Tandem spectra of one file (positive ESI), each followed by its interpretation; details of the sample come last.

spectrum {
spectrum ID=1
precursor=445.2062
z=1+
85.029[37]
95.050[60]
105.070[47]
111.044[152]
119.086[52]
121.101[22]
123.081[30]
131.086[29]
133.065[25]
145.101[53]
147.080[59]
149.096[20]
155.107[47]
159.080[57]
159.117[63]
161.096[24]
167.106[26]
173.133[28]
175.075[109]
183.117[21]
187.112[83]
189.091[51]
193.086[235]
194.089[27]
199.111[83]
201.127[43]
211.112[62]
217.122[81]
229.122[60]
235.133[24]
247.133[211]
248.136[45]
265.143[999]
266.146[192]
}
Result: Level 2: C21H32O10 | [M+H]+ | CC(C=CC1(O)C2(C)COC1(C)CC(OC1OC(CO)C(O)C(O)C1O)C2)=CC(=O)O Stereochemistry is not determined. Retention time: 2.2 min.
Annotated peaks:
  85.029 = C4H5O2+
  95.050 = C6H7O+
  105.070 = C8H9+
  111.044 = C6H7O2+
  119.086 = C9H11+
  121.101 = C9H13+
  123.081 = C8H11O+
  131.086 = C10H11+
  133.065 = C9H9O+
  145.101 = C11H13+
  147.080 = C10H11O+
  159.080 = C11H11O+
  159.117 = C12H15+
  161.096 = C11H13O+
  173.133 = C13H17+
  175.075 = C11H11O2+
  183.117 = C14H15+
  187.112 = C13H15O+
  189.091 = C12H13O2+
  193.086 = C11H13O3+
  199.111 = C14H15O+
  201.127 = C14H17O+
  211.112 = C15H15O+
  217.122 = C14H17O2+
  229.122 = C15H17O2+
  247.133 = C15H19O3+ (loss of C6H14O7)
  265.143 = C15H21O4+ (loss of C6H12O6)

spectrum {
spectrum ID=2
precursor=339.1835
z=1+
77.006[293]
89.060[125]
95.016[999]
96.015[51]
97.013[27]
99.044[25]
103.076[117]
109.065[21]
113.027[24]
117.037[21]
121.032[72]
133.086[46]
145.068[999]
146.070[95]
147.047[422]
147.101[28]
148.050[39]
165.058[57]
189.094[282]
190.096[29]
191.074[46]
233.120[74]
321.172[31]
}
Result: Level 4: C15H30O6S | [M+H]+. Retention time: 2.2 min.
Annotated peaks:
  77.006 = C2H5OS+
  89.060 = C4H9O2+
  95.016 = C2H7O2S+
  103.076 = C5H11O2+
  121.032 = C4H9O2S+
  133.086 = C6H13O3+
  145.068 = C7H13OS+ (loss of C8H18O5)
  147.047 = C6H11O2S+ (loss of C9H20O4)
  165.058 = C6H13O3S+ (loss of C9H18O3)
  189.094 = C9H17O2S+ (loss of C6H14O4)
  191.074 = C8H15O3S+ (loss of C7H16O3)

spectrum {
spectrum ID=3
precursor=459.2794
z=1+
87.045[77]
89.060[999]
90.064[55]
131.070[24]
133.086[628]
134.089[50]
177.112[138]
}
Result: Formula C20H42O11, ion [M+H]+. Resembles decaethylene glycol (OCCOCCOCCOCCOCCOCCOCCOCCOCCOCCO) but not peak for peak; possibly an isomer. Retention time: 2.3 min.
Annotated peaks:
  87.045 = C4H7O2+
  89.060 = C4H9O2+
  131.070 = C6H11O3+
  133.086 = C6H13O3+
  177.112 = C8H17O4+

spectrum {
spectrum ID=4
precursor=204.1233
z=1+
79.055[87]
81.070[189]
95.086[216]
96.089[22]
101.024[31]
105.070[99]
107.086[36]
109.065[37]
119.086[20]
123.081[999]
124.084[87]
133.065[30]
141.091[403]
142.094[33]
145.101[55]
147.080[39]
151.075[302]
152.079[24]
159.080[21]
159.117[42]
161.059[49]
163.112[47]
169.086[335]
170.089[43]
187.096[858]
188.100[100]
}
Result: Ion formula C9H18NO4+; adduct and structure open. Retention time: 2.1 min.
Annotated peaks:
  79.055 = C6H7+ (loss of C3H11NO4)
  81.070 = C6H9+ (loss of C3H9NO4)
  95.086 = C7H11+ (loss of C2H7NO4)
  105.070 = C8H9+ (loss of CH9NO4)
  123.081 = C8H11O+ (loss of CH7NO3)
  141.091 = C8H13O2+ (loss of CH5NO2)
  151.075 = C9H11O2+ (loss of 2 H2O + NH3)
  169.086 = C9H13O3+ (loss of H2O + NH3)
  187.096 = C9H15O4+ (loss of NH3)

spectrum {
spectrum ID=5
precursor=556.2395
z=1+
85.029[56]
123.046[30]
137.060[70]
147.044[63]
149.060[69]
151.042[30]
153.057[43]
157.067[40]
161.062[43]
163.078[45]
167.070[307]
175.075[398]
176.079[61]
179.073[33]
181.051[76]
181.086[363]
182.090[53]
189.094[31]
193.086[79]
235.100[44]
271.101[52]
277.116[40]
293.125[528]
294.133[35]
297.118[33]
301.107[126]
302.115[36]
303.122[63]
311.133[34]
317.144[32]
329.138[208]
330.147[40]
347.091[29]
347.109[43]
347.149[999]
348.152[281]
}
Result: Ion formula C26H38NO12+; adduct and structure open. Likely class: 2-arylbenzofuran flavonoids. Retention time: 2.1 min.
Annotated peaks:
  85.029 = C4H5O2+
  137.060 = C8H9O2+
  147.044 = C9H7O2+
  149.060 = C9H9O2+
  167.070 = C9H11O3+
  175.075 = C11H11O2+
  181.051 = C9H9O4+
  181.086 = C10H13O3+
  193.086 = C11H13O3+
  293.125 = C15H19NO5+•
  301.107 = C17H17O5+
  303.122 = C17H19O5+
  329.138 = C19H21O5+
  347.149 = C19H23O6+

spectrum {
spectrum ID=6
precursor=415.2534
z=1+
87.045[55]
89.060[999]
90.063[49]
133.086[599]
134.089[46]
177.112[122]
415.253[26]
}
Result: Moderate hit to Nonaethylene glycol, OCCOCCOCCOCCOCCOCCOCCOCCOCCO; C18H38O10 as [M+H]+. The formula is firmer than the structure. (Organic oxygen compounds / Organooxygen compounds). Retention time: 2.2 min.
Annotated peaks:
  87.045 = C4H7O2+
  89.060 = C4H9O2+
  133.086 = C6H13O3+
  177.112 = C8H17O4+
  415.253 = C18H39O10+ precursor

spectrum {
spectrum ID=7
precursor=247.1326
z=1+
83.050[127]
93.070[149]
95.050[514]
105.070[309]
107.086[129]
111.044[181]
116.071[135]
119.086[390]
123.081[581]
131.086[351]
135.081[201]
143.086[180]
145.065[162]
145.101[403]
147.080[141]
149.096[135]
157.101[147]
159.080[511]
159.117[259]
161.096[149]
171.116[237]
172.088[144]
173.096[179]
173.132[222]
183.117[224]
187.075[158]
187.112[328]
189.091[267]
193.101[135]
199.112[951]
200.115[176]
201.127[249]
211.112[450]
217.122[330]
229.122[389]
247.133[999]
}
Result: Ion formula C15H19O3+; adduct and structure open. Possibly an in-source product of scan 1. Retention time: 2.1 min.
Annotated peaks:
  83.050 = C5H7O+ (loss of C10H12O2)
  93.070 = C7H9+ (loss of C8H10O3)
  95.050 = C6H7O+ (loss of C9H12O2)
  105.070 = C8H9+ (loss of C7H10O3)
  107.086 = C8H11+ (loss of C7H8O3)
  111.044 = C6H7O2+ (loss of C9H12O)
  119.086 = C9H11+ (loss of C6H8O3)
  123.081 = C8H11O+ (loss of C7H8O2)
  131.086 = C10H11+ (loss of C5H8O3)
  135.081 = C9H11O+ (loss of C6H8O2)
  143.086 = C11H11+ (loss of C4H8O3)
  145.065 = C10H9O+ (loss of C5H10O2)
  145.101 = C11H13+ (loss of C4H6O3)
  147.080 = C10H11O+ (loss of C5H8O2)
  149.096 = C10H13O+ (loss of C5H6O2)
  157.101 = C12H13+ (loss of C3H6O3)
  159.080 = C11H11O+ (loss of C4H8O2)
  159.117 = C12H15+ (loss of C3H4O3)
  161.096 = C11H13O+ (loss of C4H6O2)
  171.116 = C13H15+ (loss of C2H4O3)
  172.088 = C12H12O+•
  173.096 = C12H13O+ (loss of C3H6O2)
  173.132 = C13H17+ (loss of C2H2O3)
  183.117 = C14H15+ (loss of CH2O2 + H2O)
  187.075 = C12H11O2+ (loss of C3H8O)
  187.112 = C13H15O+ (loss of C2H4O2)
  189.091 = C12H13O2+ (loss of C3H6O)
  193.101 = C15H13+ (loss of 3 H2O)
  199.112 = C14H15O+ (loss of CH4O2)
  201.127 = C14H17O+ (loss of CH2O2)
  211.112 = C15H15O+ (loss of 2 H2O)
  217.122 = C14H17O2+ (loss of CH2O)
  229.122 = C15H17O2+ (loss of H2O)
  247.133 = C15H19O3+ precursor

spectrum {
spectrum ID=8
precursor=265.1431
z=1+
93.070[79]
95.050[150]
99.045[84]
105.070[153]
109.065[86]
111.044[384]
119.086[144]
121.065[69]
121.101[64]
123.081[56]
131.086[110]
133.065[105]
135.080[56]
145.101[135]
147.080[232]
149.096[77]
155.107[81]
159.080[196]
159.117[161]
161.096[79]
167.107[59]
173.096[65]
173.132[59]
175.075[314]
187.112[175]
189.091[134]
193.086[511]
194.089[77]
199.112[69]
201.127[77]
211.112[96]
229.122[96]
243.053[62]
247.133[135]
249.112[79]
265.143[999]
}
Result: Ion formula C15H21O4+; adduct and structure open. Retention time: 2.1 min.
Annotated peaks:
  93.070 = C7H9+ (loss of C8H12O4)
  95.050 = C6H7O+ (loss of C9H14O3)
  99.045 = C5H7O2+ (loss of C10H14O2)
  105.070 = C8H9+ (loss of C7H12O4)
  109.065 = C7H9O+ (loss of C8H12O3)
  111.044 = C6H7O2+ (loss of C9H14O2)
  119.086 = C9H11+ (loss of C6H10O4)
  121.065 = C8H9O+ (loss of C7H12O3)
  121.101 = C9H13+ (loss of C6H8O4)
  123.081 = C8H11O+ (loss of C7H10O3)
  131.086 = C10H11+ (loss of C5H10O4)
  133.065 = C9H9O+ (loss of C6H12O3)
  135.080 = C9H11O+ (loss of C6H10O3)
  145.101 = C11H13+ (loss of C4H8O4)
  147.080 = C10H11O+ (loss of C5H10O3)
  149.096 = C10H13O+ (loss of C5H8O3)
  155.107 = C9H15O2+ (loss of C6H6O2)
  159.080 = C11H11O+ (loss of C4H10O3)
  159.117 = C12H15+ (loss of C3H6O4)
  161.096 = C11H13O+ (loss of C4H8O3)
  167.107 = C10H15O2+ (loss of C5H6O2)
  173.096 = C12H13O+ (loss of C3H8O3)
  173.132 = C13H17+ (loss of C2H4O4)
  175.075 = C11H11O2+ (loss of C4H10O2)
  187.112 = C13H15O+ (loss of C2H6O3)
  189.091 = C12H13O2+ (loss of C3H8O2)
  193.086 = C11H13O3+ (loss of C4H8O)
  199.112 = C14H15O+ (loss of CH6O3)
  201.127 = C14H17O+ (loss of CH2O2 + H2O)
  211.112 = C15H15O+ (loss of 3 H2O)
  229.122 = C15H17O2+ (loss of 2 H2O)
  247.133 = C15H19O3+ (loss of H2O)
  249.112 = C14H17O4+ (loss of CH4)
  265.143 = C15H21O4+ precursor

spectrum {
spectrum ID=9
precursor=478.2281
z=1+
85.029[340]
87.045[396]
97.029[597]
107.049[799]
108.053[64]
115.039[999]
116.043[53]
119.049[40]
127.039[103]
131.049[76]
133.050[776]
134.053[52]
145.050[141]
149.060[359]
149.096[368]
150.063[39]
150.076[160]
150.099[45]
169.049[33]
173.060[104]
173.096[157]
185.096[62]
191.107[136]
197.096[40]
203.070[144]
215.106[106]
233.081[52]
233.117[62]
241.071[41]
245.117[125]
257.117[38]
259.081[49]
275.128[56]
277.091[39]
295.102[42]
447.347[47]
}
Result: [M+NH4]+ of C21H32O11; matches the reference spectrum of c1cc(CCC(C)OC2OC(COC3OCC(O)(CO)C3O)C(O)C(O)C2O)ccc1O. Regioisomers cannot be ruled out by MS2. Retention time: 2.2 min.
Annotated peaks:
  85.029 = C4H5O2+
  87.045 = C4H7O2+
  97.029 = C5H5O2+
  107.049 = C7H7O+
  115.039 = C5H7O3+
  127.039 = C6H7O3+
  131.049 = C9H7O+
  133.050 = C5H9O4+
  145.050 = C6H9O4+
  149.060 = C9H9O2+
  149.096 = C10H13O+
  150.076 = C5H12NO4+
  173.060 = C11H9O2+
  173.096 = C12H13O+
  185.096 = C13H13O+
  191.107 = C12H15O2+
  197.096 = C14H13O+
  203.070 = C12H11O3+
  215.106 = C14H15O2+
  233.081 = C13H13O4+
  233.117 = C14H17O3+
  241.071 = C11H13O6+
  245.117 = C15H17O3+
  257.117 = C16H17O3+
  259.081 = C11H15O7+
  277.091 = C11H17O8+
  295.102 = C11H19O9+ (loss of C10H17NO2)

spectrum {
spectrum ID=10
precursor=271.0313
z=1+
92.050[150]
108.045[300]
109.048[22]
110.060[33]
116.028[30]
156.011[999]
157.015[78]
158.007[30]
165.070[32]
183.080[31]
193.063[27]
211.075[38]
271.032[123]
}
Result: [M+H]+ of sulfamethizole (C9H10N4O2S2); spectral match. n1nc(NS(=O)(=O)c2ccc(N)cc2)sc1C. Compound class: Benzene and substituted derivatives. Retention time: 2.2 min.
Annotated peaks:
  92.050 = C6H6N+ (*c1ccc(N)cc1)
  108.045 = C6H6NO+ (loss of C3H5N3OS2)
  116.028 = C3H6N3S+ (loss of C6H5NO2S)
  156.011 = C6H6NO2S+ (*S(=O)(=O)c1ccc(N)cc1)
  271.032 = C9H11N4O2S2+ precursor

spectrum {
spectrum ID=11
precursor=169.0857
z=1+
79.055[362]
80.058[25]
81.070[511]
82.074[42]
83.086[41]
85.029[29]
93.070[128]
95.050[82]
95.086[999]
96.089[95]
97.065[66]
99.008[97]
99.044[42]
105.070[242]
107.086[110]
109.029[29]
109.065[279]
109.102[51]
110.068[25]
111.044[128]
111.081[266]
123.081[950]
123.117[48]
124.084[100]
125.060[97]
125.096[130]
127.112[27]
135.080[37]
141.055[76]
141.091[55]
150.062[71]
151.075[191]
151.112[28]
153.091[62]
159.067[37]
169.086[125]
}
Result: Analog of Terrein (CCCC1CC(=O)C(=O)C1=O); mass difference +14.0157, +CH2. (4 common, 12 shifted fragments) So [M+H]+ of C9H12O3. The formula is firmer than the structure. Retention time: 2.1 min.
Annotated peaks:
  79.055 = C6H7+ (loss of C3H6O3)
  81.070 = C6H9+ (loss of C3H4O3)
  85.029 = C4H5O2+ (loss of C5H8O)
  93.070 = C7H9+ (loss of C2H4O3)
  95.050 = C6H7O+ (loss of C3H6O2)
  95.086 = C7H11+ (loss of C2H2O3)
  97.065 = C6H9O+ (loss of C3H4O2)
  99.008 = C4H3O3+ (loss of C5H10)
  99.044 = C5H7O2+ (loss of C4H6O)
  105.070 = C8H9+ (loss of CH2O2 + H2O)
  107.086 = C8H11+ (loss of CH2O3)
  109.029 = C6H5O2+ (loss of C3H8O)
  109.065 = C7H9O+ (loss of C2H4O2)
  111.044 = C6H7O2+ (loss of C3H6O)
  111.081 = C7H11O+ (loss of C2H2O2)
  123.081 = C8H11O+ (loss of CH2O2)
  125.060 = C7H9O2+ (loss of C2H4O)
  141.091 = C8H13O2+ (loss of CO)
  151.075 = C9H11O2+ (loss of H2O)
  169.086 = C9H13O3+ precursor

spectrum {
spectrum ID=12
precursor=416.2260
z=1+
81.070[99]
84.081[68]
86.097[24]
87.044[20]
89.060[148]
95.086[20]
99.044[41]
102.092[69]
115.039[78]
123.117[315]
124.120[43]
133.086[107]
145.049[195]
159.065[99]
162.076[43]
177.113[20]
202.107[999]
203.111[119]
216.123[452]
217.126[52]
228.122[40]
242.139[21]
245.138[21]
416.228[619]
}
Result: Ion C20H34NO8+, likely [M+H]+ of C20H33NO8; structure open. Retention time: 2.2 min.
Annotated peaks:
  81.070 = C6H9+
  84.081 = C5H10N+
  89.060 = C4H9O2+
  99.044 = C5H7O2+
  102.092 = C5H12NO+
  115.039 = C5H7O3+
  123.117 = C9H15+
  133.086 = C6H13O3+
  145.049 = C6H9O4+
  159.065 = C7H11O4+
  162.076 = C6H12NO4+
  202.107 = C9H16NO4+
  216.123 = C10H18NO4+
  416.228 = C20H34NO8+ precursor

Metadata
Organism: Homo sapiens
MS platform: Q Exactive
Preparation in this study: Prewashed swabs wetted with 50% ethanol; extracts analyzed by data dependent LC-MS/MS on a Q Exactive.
Run details: material: skin and surface swab; extract: 50% ethanol swab
Dataset: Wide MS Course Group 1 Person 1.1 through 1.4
